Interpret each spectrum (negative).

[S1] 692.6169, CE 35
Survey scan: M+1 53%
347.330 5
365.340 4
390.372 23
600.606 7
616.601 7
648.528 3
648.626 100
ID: Ion formula C43H82NO5-; adduct and structure open. Class: Sphingolipids. Confidence 0.97. It comes off at 10.1 min.
Annotated peaks: m/z 347.330 C24H43O-; m/z 390.372 C26H48NO-; m/z 600.606 C41H78NO- loss of C2H4O4; m/z 616.601 C41H78NO2- loss of C2H4O3; m/z 648.626 C42H82NO3- loss of CO2

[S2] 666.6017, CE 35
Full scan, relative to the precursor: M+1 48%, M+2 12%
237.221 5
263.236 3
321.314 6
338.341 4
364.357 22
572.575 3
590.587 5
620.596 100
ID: Ion formula C41H80NO5-; adduct and structure open. Confidence 1.00. It comes off at 10.0 min.
Annotated peaks: m/z 237.221 C16H29O-; m/z 321.314 C22H41O-; m/z 364.357 C24H46NO-; m/z 590.587 C39H76NO2- loss of C2H4O3; m/z 620.596 C40H78NO3- loss of CH2O2

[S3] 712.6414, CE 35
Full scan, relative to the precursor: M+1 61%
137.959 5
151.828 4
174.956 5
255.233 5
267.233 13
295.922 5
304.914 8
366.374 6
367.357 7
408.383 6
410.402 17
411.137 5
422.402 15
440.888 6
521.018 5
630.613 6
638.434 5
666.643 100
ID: Likely formula C42H85NO4 ([M+HCOO]-, ion C43H86NO6-). Class: Sphingolipids. Confidence 0.93. It comes off at 10.1 min.
Annotated peaks: m/z 255.233 C16H31O2-; m/z 267.233 C17H31O2-; m/z 366.374 C24H48NO-; m/z 367.357 C24H47O2-; m/z 408.383 C26H50NO2-; m/z 410.402 C26H52NO2-; m/z 422.402 C27H52NO2-; m/z 630.613 C42H80NO2- loss of CH6O4; m/z 666.643 C42H84NO4- loss of CH2O2

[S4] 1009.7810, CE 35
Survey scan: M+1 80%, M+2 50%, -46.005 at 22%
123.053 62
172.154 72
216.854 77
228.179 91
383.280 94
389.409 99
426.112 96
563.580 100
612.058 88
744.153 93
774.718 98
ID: No annotation. It comes off at 10.1 min.

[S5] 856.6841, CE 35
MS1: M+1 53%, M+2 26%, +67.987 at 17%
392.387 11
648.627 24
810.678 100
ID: Ion formula C49H94NO10-; adduct and structure open. Confidence 1.00. It comes off at 9.9 min.
Annotated peaks: m/z 392.387 C26H50NO-; m/z 648.627 C42H82NO3-; m/z 810.678 C48H92NO8- loss of CH2O2

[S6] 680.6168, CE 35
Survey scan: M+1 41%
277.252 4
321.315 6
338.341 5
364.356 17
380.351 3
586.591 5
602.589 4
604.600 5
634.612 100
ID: Ion formula C42H82NO5-; adduct and structure open. Confidence 0.99. It comes off at 10.1 min.
Annotated peaks: m/z 321.315 C22H41O-; m/z 338.341 C22H44NO-; m/z 364.356 C24H46NO-; m/z 586.591 C40H76NO- loss of C2H6O4; m/z 604.600 C40H78NO2- loss of C2H4O3; m/z 634.612 C41H80NO3- loss of CH2O2

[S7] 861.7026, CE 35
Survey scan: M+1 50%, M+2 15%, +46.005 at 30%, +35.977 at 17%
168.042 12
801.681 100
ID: Fragments are those of a sphingomyelin. Mass fits SM 42:0;O2, C47H97N2O6P, as [M+HCOO]-. It comes off at 9.9 min.
Annotated peaks: m/z 168.042 C4H11NO4P-; m/z 801.681 C46H94N2O6P- loss of C2H4O2

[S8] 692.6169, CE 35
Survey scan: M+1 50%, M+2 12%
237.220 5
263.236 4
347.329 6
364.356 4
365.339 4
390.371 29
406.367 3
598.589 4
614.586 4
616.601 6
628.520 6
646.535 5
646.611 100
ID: Ion formula C43H82NO5-; adduct and structure open. Confidence 1.00. It comes off at 9.9 min.
Annotated peaks: m/z 237.220 C16H29O-; m/z 263.236 C18H31O-; m/z 347.329 C24H43O-; m/z 390.371 C26H48NO-; m/z 598.589 C41H76NO- loss of C2H6O4; m/z 616.601 C41H78NO2- loss of C2H4O3; m/z 646.611 C42H80NO3- loss of CH2O2

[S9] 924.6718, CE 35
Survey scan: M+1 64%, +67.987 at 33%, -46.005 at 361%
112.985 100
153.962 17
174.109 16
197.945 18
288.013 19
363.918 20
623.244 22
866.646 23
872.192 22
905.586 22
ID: Ion formula C50H95NNaO12-; adduct and structure open. This ion alone may not settle the call. Confidence 0.97. It comes off at 9.9 min.
Annotated peaks: m/z 112.985 C2H2NaO4-; m/z 153.962 CNO8-

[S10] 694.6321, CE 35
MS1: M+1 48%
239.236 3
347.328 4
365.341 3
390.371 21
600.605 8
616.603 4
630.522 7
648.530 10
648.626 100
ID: Ion formula C43H84NO5-; adduct and structure open. Class: Sphingolipids. Confidence 1.00. It comes off at 10.1 min.
Annotated peaks: m/z 347.328 C24H43O-; m/z 390.371 C26H48NO-; m/z 600.605 C41H78NO- loss of C2H6O4; m/z 616.603 C41H78NO2- loss of C2H6O3; m/z 648.626 C42H82NO3- loss of CH2O2

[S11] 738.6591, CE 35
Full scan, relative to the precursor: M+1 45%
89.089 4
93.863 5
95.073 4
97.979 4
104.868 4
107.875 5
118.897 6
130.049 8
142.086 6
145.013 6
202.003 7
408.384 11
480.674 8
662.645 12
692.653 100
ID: Ion formula C45H88NO6-; adduct and structure open. Confidence 0.93. It comes off at 10.1 min.
Annotated peaks: m/z 130.049 C5H8NO3-; m/z 142.086 C7H12NO2-; m/z 145.013 C5H5O5-; m/z 408.384 C26H50NO2-; m/z 662.645 C43H84NO3- loss of C2H4O3; m/z 692.653 C44H86NO4- loss of CH2O2

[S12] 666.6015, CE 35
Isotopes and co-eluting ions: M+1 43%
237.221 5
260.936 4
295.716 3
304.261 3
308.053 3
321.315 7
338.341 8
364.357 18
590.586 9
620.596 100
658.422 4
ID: Ion formula C41H80NO5-; adduct and structure open. Confidence 1.00. It comes off at 10.0 min.
Annotated peaks: m/z 237.221 C16H29O-; m/z 321.315 C22H41O-; m/z 338.341 C22H44NO-; m/z 364.357 C24H46NO-; m/z 590.586 C39H76NO2- loss of C2H4O3; m/z 620.596 C40H78NO3- loss of CH2O2

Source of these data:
Organism: Homo sapiens
Mass spectrometer: Obitrap ID-X Tribrid
Study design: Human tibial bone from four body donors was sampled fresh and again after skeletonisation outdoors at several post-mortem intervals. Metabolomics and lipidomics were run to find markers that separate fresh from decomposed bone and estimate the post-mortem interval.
This injection: method: HILIC, negative ESI, metabolomics; material: tibial bone; time: 2-10 days (fresh, pre-placement); decomposition stage: Fresh; clinical group: deceased body donor
Project: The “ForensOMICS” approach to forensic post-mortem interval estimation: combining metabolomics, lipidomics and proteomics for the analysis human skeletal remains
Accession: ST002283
